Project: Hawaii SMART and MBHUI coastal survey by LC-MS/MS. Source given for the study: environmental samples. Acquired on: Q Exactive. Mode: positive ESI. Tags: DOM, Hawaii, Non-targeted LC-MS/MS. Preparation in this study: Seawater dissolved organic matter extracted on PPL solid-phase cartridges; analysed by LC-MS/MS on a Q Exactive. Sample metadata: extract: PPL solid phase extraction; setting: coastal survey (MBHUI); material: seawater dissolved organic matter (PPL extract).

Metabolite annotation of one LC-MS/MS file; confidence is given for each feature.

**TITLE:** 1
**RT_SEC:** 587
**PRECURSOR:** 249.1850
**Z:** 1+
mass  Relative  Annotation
107.0860  13  C8H11+
133.1013  17
147.1169  17  C11H15+
163.1482  17  C12H19+ (loss of C4H6O2)
173.1323  13  C13H17+ (loss of C3H8O2)
189.1639  14  C14H21+ (loss of C2H4O2)
203.1795  18  C15H23+ (loss of CH2O2)
213.1639  41  C16H21+ (loss of 2 H2O)
231.1744  25  C16H23O+ (loss of H2O)
249.1850  100  C16H25O2+ precursor
END
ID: Ion formula C16H25O2+; adduct and structure open. Confidence 1.00.

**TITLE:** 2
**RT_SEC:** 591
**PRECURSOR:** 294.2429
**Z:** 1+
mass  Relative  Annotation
81.0705  53  C6H9+
89.0603  100
93.0704  47  C7H9+
95.0860  54  C7H11+
99.0809  66  C6H11O+
151.0967  72
151.1119  52  C10H15O+
161.1325  59  C12H17+
179.1431  57  C12H19O+
277.2162  62  C18H29O2+ (loss of NH3)
END
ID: Ion formula C18H32NO2+; adduct and structure open. Confidence 0.91.

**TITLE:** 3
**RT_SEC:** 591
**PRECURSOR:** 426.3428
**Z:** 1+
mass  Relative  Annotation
85.1018  20  C6H13+
89.0603  100  C4H9O2+
133.0861  55
163.0753  6  C10H11O2+
177.1124  14  C8H17O4+
215.2006  9  C13H27O2+
239.1487  6
283.1750  12
409.3156  16
END
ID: C21H48NO7+; most likely C21H44O7 as [M+NH4]+. No structure assigned. Confidence 0.98.
Structure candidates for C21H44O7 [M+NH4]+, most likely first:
- CCCCCCCCCOCCOCCOCCOCCOCCOCCO (49%)
- not listed (51%)

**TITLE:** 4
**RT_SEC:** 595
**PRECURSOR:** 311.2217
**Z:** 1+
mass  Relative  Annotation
81.0705  21  C6H9+
93.0704  14  C7H9+
95.0860  18  C7H11+
107.0859  13  C8H11+
109.1015  14  C8H13+
119.0858  12  C9H11+
121.1014  18  C9H13+
149.0598  15  C9H9O2+
275.2006  41  C18H27O2+ (loss of 2 H2O)
293.2113  100  C18H29O3+ (loss of H2O)
END
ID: Ion formula C18H31O4+; adduct and structure open. Confidence 1.00.

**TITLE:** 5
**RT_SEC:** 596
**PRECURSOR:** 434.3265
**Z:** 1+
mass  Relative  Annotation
93.0703  6  C7H9+
112.1124  100  C7H14N+
177.1276  4  C12H17O+
398.3056  6  C26H40NO2+ (loss of 2 H2O)
416.3161  35  C26H42NO3+ (loss of H2O)
434.3272  65  C26H44NO4+ precursor
END
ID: Ion formula C26H44NO4+; adduct and structure open. Confidence 1.00.

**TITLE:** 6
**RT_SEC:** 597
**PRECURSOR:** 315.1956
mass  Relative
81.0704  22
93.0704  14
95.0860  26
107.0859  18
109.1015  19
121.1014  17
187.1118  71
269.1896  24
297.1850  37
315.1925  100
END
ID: No annotation.

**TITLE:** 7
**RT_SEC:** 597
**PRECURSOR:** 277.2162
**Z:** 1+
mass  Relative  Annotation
89.0602  100
93.0704  34  C7H9+
107.0860  29  C8H11+
137.0598  28  C8H9O2+
151.0962  27
175.0578  37
189.0733  66
203.0890  68
217.1043  39
277.2124  59
END
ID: Ion formula C18H29O2+; adduct and structure open. Confidence 1.00.

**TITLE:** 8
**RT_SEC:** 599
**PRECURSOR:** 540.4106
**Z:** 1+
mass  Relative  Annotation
81.0705  14  C6H9+
97.0653  9  C6H9O+
99.0809  33  C6H11O+
101.0966  9  C6H13O+
115.0757  38  C6H11O2+
117.0913  16  C6H13O2+
154.1225  9  C9H16NO+
157.1223  100  C9H17O2+
175.1331  8  C9H19O3+
215.1638  9
END
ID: C27H58NO9+; most likely C27H54O9 as [M+NH4]+. No structure assigned. Confidence 0.94.
Structure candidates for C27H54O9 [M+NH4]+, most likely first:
- C=CCOCC(C)OCC(C)OCC(C)OCC(C)OCC(C)OCC(C)OCC(C)OCC(C)O (in silico) (20%)
- not listed (80%)

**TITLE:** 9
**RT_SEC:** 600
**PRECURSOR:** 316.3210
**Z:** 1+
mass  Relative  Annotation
81.0705  2  C6H9+
88.0762  9
106.0866  12
187.1122  2
188.1152  3
249.1846  2
267.1955  6
298.1878  2
298.3095  4
316.3222  100  C19H42NO2+ precursor
END
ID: Ion formula C19H42NO2+; adduct and structure open. Confidence 1.00.

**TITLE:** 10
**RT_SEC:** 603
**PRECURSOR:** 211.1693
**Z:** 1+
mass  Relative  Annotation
81.0705  39  C6H9+
95.0861  81  C7H11+
98.9847  52
109.0652  31  C7H9O+
109.1016  80  C8H13+
123.0807  33  C8H11O+ (loss of C5H12O)
123.1171  37  C9H15+ (loss of C4H8O2)
127.0756  50  C7H11O2+ (loss of C6H12)
165.1639  35  C12H21+ (loss of CH2O2)
211.1689  100  C13H23O2+ precursor
END
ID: C13H23O2+; most likely C13H22O2 as [M+H]+. No structure assigned. Confidence 0.98.

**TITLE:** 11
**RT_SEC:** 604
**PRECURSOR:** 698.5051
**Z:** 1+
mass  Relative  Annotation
81.0705  13  C6H9+
89.0603  37  C4H9O2+
95.0861  16  C7H11+
101.0602  8  C5H9O2+
109.1017  11  C8H13+
133.0861  26
145.0860  7  C7H13O3+
199.1330  27  C11H19O3+
213.1482  8  C12H21O3+
307.2632  100  C20H35O2+
END
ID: C35H72NO12+; most likely C35H68O12 as [M+NH4]+. No structure assigned. Confidence 0.91.

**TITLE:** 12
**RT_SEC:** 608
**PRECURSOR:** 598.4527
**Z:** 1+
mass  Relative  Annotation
81.0705  14  C6H9+
97.0653  11  C6H9O+
99.0810  31  C6H11O+
101.0966  9  C6H13O+
115.0757  42  C6H11O2+
117.0914  14  C6H13O2+
157.1224  100  C9H17O2+
175.1331  8  C9H19O3+
215.1641  8  C12H23O3+
END
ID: C30H64NO10+; most likely C30H60O10 as [M+NH4]+. No structure assigned. Class: Organooxygen compounds. Confidence 0.91.
Structure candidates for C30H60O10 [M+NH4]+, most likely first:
- C=CCOCC(C)OCC(C)OCC(C)OCC(C)OCC(C)OCC(C)OCC(C)OCC(C)OCC(C)O (in silico) (16%)
- C=CCOC(C)COC(C)COC(C)COC(C)COC(C)COC(C)COC(C)COC(C)COC(C)CO (in silico) (4%)
- 1,5,9,13,17,21,25,29,33,37-decaoxacyclotetracontane, C1COCCCOCCCOCCCOCCCOCCCOCCCOCCCOCCCOCCCOC1 (3%)
- not listed (77%)

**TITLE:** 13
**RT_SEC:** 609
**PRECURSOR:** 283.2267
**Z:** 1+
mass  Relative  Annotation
81.0705  31  C6H9+
95.0861  36  C7H11+
107.0859  21  C8H11+
109.1015  23  C8H13+
121.1014  36  C9H13+
135.1169  24  C10H15+
147.1168  22  C11H15+
229.1951  19  C17H25+ (loss of 3 H2O)
247.2057  20  C17H27O+ (loss of 2 H2O)
265.2162  100  C17H29O2+ (loss of H2O)
END
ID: Level 3: related to FA 18:2;O, with -CH2 (-14.0157 Da). Formula C17H30O3, [M+H]+. Reads as one CH2 fewer (demethylated form or lower homolog). Treat the relationship as a lead only.

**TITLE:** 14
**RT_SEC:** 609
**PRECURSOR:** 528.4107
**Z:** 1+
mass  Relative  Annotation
85.1018  20  C6H13+
87.0447  6  C4H7O2+
89.0603  100  C4H9O2+
117.0913  5  C6H13O2+
133.0861  57
177.1123  16  C8H17O4+
229.2166  5  C14H29O2+
371.2277  8  C16H35O9+
511.3846  6  C26H55O9+ (loss of NH3)
END
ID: C26H58NO9+; most likely C26H54O9 as [M+NH4]+. No structure assigned. Class: Organooxygen compounds. Confidence 1.00.
Structure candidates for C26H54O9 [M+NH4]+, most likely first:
- CCCCCCCCCCOCCOCCOCCOCCOCCOCCOCCOCCO (46%)
- CC(C)CCCCCCCOCCOCCOCCOCCOCCOCCOCCOCCO (5%)
- not listed (49%)

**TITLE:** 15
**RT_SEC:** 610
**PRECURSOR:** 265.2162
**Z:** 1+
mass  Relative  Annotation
81.0705  32  C6H9+
93.0705  25  C7H9+
95.0861  46  C7H11+
97.0654  32  C6H9O+
107.0860  34  C8H11+
109.1015  33  C8H13+
121.1014  45  C9H13+
147.1167  28  C11H15+
229.1952  30  C17H25+ (loss of 2 H2O)
265.2170  100  C17H29O2+ precursor
END
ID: Ion formula C17H29O2+; adduct and structure open. Confidence 0.99.

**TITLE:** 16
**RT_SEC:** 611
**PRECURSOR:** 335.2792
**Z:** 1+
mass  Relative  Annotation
81.0706  6  C6H9+
85.1018  23  C6H13+
89.0603  100
95.0861  6  C7H11+
107.0707  6  C4H11O3+
109.1015  5  C8H13+
133.0861  37
151.0967  6  C6H15O4+
177.1125  6
195.1230  26  C8H19O5+
END
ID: C18H39O5+; most likely C18H38O5 as [M+H]+. No structure assigned. Confidence 0.98.
Structure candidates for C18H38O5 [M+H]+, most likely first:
- 2-[2-[2-(2-decoxyethoxy)ethoxy]ethoxy]ethanol, CCCCCCCCCCOCCOCCOCCOCCO (30%)
- 2-[2-[2-[2-(3-methylnonoxy)ethoxy]ethoxy]ethoxy]ethanol, CCCCCCC(C)CCOCCOCCOCCOCCO (7%)
- 2-[2-[2-[2-(8-methylnonoxy)ethoxy]ethoxy]ethoxy]ethanol, CC(C)CCCCCCCOCCOCCOCCOCCO (6%)
- 2-[2-[2-[2-(7-methylnonoxy)ethoxy]ethoxy]ethoxy]ethanol, CCC(C)CCCCCCOCCOCCOCCOCCO (3%)
- not listed (54%)

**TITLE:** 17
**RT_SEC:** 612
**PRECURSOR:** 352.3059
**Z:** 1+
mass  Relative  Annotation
85.1018  21  C6H13+
89.0603  100
107.0707  6  C4H11O3+
117.0549  5  C5H9O3+
133.0861  46
151.0966  7  C6H15O4+
177.1124  10
195.1229  48  C8H19O5+
335.2794  29  C18H39O5+ (loss of NH3)
END
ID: C18H42NO5+; most likely C18H38O5 as [M+NH4]+. No structure assigned. Confidence 0.99.
Structure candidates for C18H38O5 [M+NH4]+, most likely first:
- 2-[2-[2-(2-decoxyethoxy)ethoxy]ethoxy]ethanol, CCCCCCCCCCOCCOCCOCCOCCO (37%)
- 2-[2-[2-[2-(8-methylnonoxy)ethoxy]ethoxy]ethoxy]ethanol, CC(C)CCCCCCCOCCOCCOCCOCCO (5%)
- not listed (58%)

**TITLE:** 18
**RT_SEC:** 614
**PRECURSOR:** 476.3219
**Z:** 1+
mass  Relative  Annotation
97.1017  36  C7H13+
107.0859  20  C8H11+
125.0963  64  C8H13O+
153.0911  18  C9H13O2+
171.1017  19  C9H15O3+
189.1122  27  C9H17O4+
203.1278  66  C10H19O4+
257.1747  100  C14H25O4+
271.1904  92  C15H27O4+
441.2849  72  C24H41O7+ (loss of H2O + NH3)
END
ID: C24H46NO8+; most likely C24H42O8 as [M+NH4]+. No structure assigned. Confidence 0.94.
Structure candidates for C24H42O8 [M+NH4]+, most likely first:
- CC(C)(COC(=O)CCCCCCCCC(=O)O)COC(=O)CCCCCCCC(=O)O (in silico) (17%)
- 10-[4-(9-carboxynonanoyloxy)butoxy]-10-oxodecanoic acid, O=C(O)CCCCCCCCC(=O)OCCCCOC(=O)CCCCCCCCC(=O)O (4%)
- not listed (79%)

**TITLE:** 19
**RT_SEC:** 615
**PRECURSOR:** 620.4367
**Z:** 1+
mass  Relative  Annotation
87.0447  21  C4H7O2+
89.0603  100  C4H9O2+
121.0650  29  C8H9O+
133.0861  75
147.0804  20  C10H11O+
165.0913  19  C10H13O2+
177.1124  15  C8H17O4+
233.1901  31  C16H25O+
277.2165  45  C18H29O2+
321.2424  52  C20H33O3+
END
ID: Level 3: related to the [M+NH4]+ ion of Nonoxynol-9, CCCCCCCCCc1ccc(OCCOCCOCCOCCOCCOCCOCCOCCOCCO)cc1, with -CH2 (-14.0157 Da). Ion C32H62NO10+, neutral C32H58O10. Suggests one CH2 fewer (demethylated form or lower homolog). The scaffold is a hypothesis.

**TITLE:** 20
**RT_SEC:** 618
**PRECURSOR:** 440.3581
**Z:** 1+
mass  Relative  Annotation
85.1018  23  C6H13+
89.0603  100  C4H9O2+
133.0861  53
177.1123  14  C8H17O4+
229.2163  7  C14H29O2+
283.1750  15
423.3315  15
END
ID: C22H50NO7+; most likely C22H46O7 as [M+NH4]+. No structure assigned. Confidence 0.99.
Structure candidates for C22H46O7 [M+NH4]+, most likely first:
- CCCCCCCCCCOCCOCCOCCOCCOCCOCCO (45%)
- CC(C)CCCCCCCOCCOCCOCCOCCOCCOCCO (6%)
- not listed (49%)

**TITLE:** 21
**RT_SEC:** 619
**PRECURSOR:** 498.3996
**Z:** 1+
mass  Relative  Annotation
89.0603  21  C4H9O2+
93.0705  16  C7H9+
115.1121  43  C7H15O+
117.0913  36  C6H13O2+
133.0862  17
133.1012  18
151.1118  13  C10H15O+
173.1538  100  C10H21O2+
199.1333  12  C11H19O3+
236.1493  29  C10H22NO5+
END
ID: Ion formula C25H56NO8+; adduct and structure open. Confidence 0.96.

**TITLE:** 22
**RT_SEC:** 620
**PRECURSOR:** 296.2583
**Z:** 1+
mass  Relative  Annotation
81.0705  89  C6H9+
83.0862  53  C6H11+
93.0704  60  C7H9+
95.0860  83  C7H11+
107.0859  61  C8H11+
121.1014  100  C9H13+
135.1169  80  C10H15+
233.2265  73  C17H29+ (loss of CH5NO2)
261.2214  57  C18H29O+ (loss of H2O + NH3)
279.2319  75  C18H31O2+ (loss of NH3)
END
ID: Ion formula C18H34NO2+; adduct and structure open. Confidence 0.98.

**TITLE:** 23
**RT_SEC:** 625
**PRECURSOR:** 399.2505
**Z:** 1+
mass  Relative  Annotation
83.0862  25  C6H11+
98.9847  20  H4O4P+
101.0966  26  C6H13O+ from *CCOCCCC
125.0001  6  C2H6O4P+
143.0105  17  C2H8O5P+
199.0731  100  C6H16O5P+
299.1620  33  C12H28O6P+ from *OP(=O)(OCCOCCCC)OCCOCCCC
399.2505  5  C18H40O7P+ precursor
END
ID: C18H39O7P, seen as [M+H]+. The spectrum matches Tri(butoxyethyl)phosphate, CCCCOCCOP(=O)(OCCOCCCC)OCCOCCCC (MSI level 2).

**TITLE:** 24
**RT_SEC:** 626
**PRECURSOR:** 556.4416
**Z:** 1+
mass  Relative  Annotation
89.0603  11  C4H9O2+
97.1017  5  C7H13+
101.0965  8  C6H13O+
115.1121  48  C7H15O+
117.0913  39  C6H13O2+
133.0861  8
173.1538  100  C10H21O2+
175.1329  6  C9H19O3+
231.1955  9  C13H27O3+
END
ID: C28H62NO9+; most likely C28H58O9 as [M+NH4]+. No structure assigned. Confidence 0.99.
Structure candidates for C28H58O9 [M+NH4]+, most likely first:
- CCCCOCC(C)OCC(C)OCC(C)OCC(C)OCC(C)OCC(C)OCC(C)OCC(C)O (26%)
- CCCCOC(C)COC(C)COC(C)COC(C)COC(C)COC(C)COC(C)COC(C)CO (6%)
- not listed (68%)

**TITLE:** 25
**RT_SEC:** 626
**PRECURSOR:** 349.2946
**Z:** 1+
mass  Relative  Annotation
83.0862  11  C6H11+
85.1018  83  C6H13+
87.0446  11  C4H7O2+
89.0603  100
99.1173  6  C7H15+
103.0758  7  C5H11O2+
117.0913  6  C6H13O2+
131.1069  5  C7H15O2+
133.0861  17
141.1638  5  C10H21+
END
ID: Ion formula C19H41O5+; adduct and structure open. Confidence 1.00.

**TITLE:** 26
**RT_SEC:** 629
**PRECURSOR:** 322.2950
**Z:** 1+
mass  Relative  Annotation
83.0861  7  C6H11+
85.1018  59  C6H13+
87.0447  7  C4H7O2+
89.0603  100
103.0758  9  C5H11O2+
131.1068  10  C7H15O2+
147.1016  5  C7H15O3+
229.2163  9  C14H29O2+ (loss of C3H11NO2)
243.2319  6  C15H31O2+ (loss of C2H9NO2)
305.2690  11  C17H37O4+ (loss of NH3)
END
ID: C17H40NO4+; most likely C17H36O4 as [M+NH4]+. No structure assigned. Confidence 0.99.
Structure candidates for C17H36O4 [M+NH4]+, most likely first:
- CCCCCCCCCCOCCOCCOCC(C)O (in silico) (16%)
- not listed (84%)

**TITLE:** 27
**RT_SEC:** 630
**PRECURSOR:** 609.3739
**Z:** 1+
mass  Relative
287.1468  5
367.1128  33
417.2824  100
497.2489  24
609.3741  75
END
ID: Unknown.

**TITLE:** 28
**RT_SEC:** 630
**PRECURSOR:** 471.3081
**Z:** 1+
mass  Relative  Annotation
98.9846  8  H4O4P+
131.1068  100  C7H15O2+
139.0155  14  C3H8O4P+
229.0836  70  C7H18O6P+
END
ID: Ion formula C22H48O8P+; adduct and structure open. Confidence 0.98.

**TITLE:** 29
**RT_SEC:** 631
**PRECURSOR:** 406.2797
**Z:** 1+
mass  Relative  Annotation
111.0080  4  C5H3O3+
129.0184  100  C5H5O4+
157.0134  6  C6H5O5+
185.0810  74  C9H13O4+
259.1541  24  C13H23O5+
END
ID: C20H40NO7+; most likely C20H36O7 as [M+NH4]+. No structure assigned. Confidence 0.99.
Structure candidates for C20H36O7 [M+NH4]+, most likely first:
- CCCCCCOC(=O)C(O)(CC(=O)OCCCC)CC(=O)OCCCC (28%)
- CCCCCCOC(=O)CC(O)(CC(=O)OCCCC)C(=O)OCCCC (in silico) (15%)
- tributyl 2-ethoxypropane-1,2,3-tricarboxylate, CCCCOC(=O)CC(CC(=O)OCCCC)(OCC)C(=O)OCCCC (4%)
- not listed (53%)

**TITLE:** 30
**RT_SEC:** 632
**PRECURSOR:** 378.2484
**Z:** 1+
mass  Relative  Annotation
111.0080  5  C5H3O3+
129.0183  100  C5H5O4+
139.0026  4
157.0131  6  C6H5O5+
185.0808  60  C9H13O4+
259.1539  11  C13H23O5+
END
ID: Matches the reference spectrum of Tributyl citrate. Formula C18H32O7, ion [M+NH4]+, structure CCCCOC(=O)CC(O)(CC(=O)OCCCC)C(=O)OCCCC.

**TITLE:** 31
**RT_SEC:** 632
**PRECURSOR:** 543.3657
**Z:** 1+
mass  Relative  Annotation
89.0603  99  C4H9O2+
98.9846  10  H4O4P+
125.0000  100  C2H6O4P+
133.0860  82
169.0261  44  C4H10O5P+
213.0523  10  C6H14O6P+
231.0630  6  C6H16O7P+
257.0784  8  C8H18O7P+
319.1153  92  C10H24O9P+
431.2405  39  C18H40O9P+
END
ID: C26H56O9P+; most likely C26H55O9P as [M+H]+. No structure assigned. Confidence 0.98.
Structure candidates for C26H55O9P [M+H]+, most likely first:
- CCCCCCCCCCCCCCCCOCCOCCOCCOCCOCCOP(=O)(O)O (30%)
- CCCCCCCCOCCOCCOCCOCCOCCOP(=O)(O)OCCCCCCCC (in silico) (3%)
- not listed (67%)

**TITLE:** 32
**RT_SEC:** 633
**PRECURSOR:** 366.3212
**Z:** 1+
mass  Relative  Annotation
83.0861  9  C6H11+
85.1017  77  C6H13+
89.0602  100
99.1173  7  C7H15+
133.0860  32
141.1638  7  C10H21+
151.0965  8  C6H15O4+
195.1227  14  C8H19O5+
229.2163  7
349.2949  31  C19H41O5+ (loss of NH3)
END
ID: C19H44NO5+; most likely C19H40O5 as [M+NH4]+. No structure assigned. Confidence 0.99.

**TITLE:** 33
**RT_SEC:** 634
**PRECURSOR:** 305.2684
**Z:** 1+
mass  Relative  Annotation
83.0862  9  C6H11+
85.1018  59  C6H13+
87.0446  7  C4H7O2+
89.0602  100
103.0758  5  C5H11O2+
107.0707  4  C4H11O3+
131.1068  5  C7H15O2+
151.0966  4  C6H15O4+
END
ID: C17H37O4+; most likely C17H36O4 as [M+H]+. No structure assigned. Confidence 0.99.
Structure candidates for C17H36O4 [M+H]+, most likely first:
- CCCCCCCCCCOCCOCCOCC(C)O (in silico) (17%)
- CCCCCCCCCCOCCOCCOCCCO (in silico) (3%)
- not listed (80%)

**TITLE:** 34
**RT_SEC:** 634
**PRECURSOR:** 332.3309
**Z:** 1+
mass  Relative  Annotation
91.0547  51  C7H7+
119.0857  12  C9H11+
240.2685  29  C16H34N+ (loss of C7H8)
332.3313  100  C23H42N+ precursor
END
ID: [M]+ of C23H42N: Benzyl-dimethyl-tetradecylammonium, CCCCCCCCCCCCCC[N+](C)(C)Cc1ccccc1, or an isomer much like it. Confidence 0.97.
Structure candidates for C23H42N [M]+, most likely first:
- Benzyl-dimethyl-tetradecylammonium, CCCCCCCCCCCCCC[N+](C)(C)Cc1ccccc1 (97%)
- not listed (3%)

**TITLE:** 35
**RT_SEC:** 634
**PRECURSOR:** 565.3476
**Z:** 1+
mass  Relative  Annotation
243.1203  4  C10H20NaO5+
323.0867  30  C10H21NaO8P+
373.2562  100  C18H38NaO6+
453.2225  38  C18H39NaO9P+
565.3478  78  C26H55NaO9P+ precursor
END
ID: C26H55NaO9P+; most likely C26H55O9P as [M+Na]+. No structure assigned. This ion alone may not settle the call. Confidence 0.90.

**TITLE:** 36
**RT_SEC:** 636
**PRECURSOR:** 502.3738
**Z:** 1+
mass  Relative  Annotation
85.1018  18  C6H13+
89.0603  100
121.0651  57  C8H9O+
133.0861  64
165.0912  39  C10H13O2+
209.1174  14  C12H17O3+
247.2057  21  C17H27O+
291.2320  34
359.2066  42  C18H31O7+
485.3477  21  C27H49O7+ (loss of NH3)
END
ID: Ion formula C27H52NO7+; adduct and structure open. Class: Benzene and substituted derivatives. Confidence 1.00.

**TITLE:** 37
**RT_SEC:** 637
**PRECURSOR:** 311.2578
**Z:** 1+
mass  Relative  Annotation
81.0705  34  C6H9+
93.0704  17  C7H9+
95.0860  45  C7H11+
97.0653  20  C6H9O+
107.0859  19  C8H11+
109.1015  27  C8H13+
121.1014  42  C9H13+
135.1170  32  C10H15+
275.2370  31  C19H31O+ (loss of 2 H2O)
293.2476  100  C19H33O2+ (loss of H2O)
END
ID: Level 3: related to FA 20:2, with +O -CH2 (+1.9793 Da). Ion C19H35O3+, neutral C19H34O3. The formula is firmer than the structure.

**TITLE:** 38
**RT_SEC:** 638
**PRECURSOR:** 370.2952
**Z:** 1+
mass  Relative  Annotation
85.1018  24  C6H13+
89.0603  34
93.0704  16  C7H9+
95.0860  7  C7H11+
121.0650  95  C8H9O+
133.0860  22
139.0754  10  C8H11O2+
165.0911  66  C10H13O2+
227.1278  100  C12H19O4+
353.3056  9
END
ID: C21H40NO4+; most likely C21H36O4 as [M+NH4]+. No structure assigned. Confidence 0.98.
Structure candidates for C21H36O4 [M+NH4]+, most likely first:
- CCCCCCC(C)(C)c1ccc(OCCOCCOCCO)cc1 (29%)
- not listed (71%)
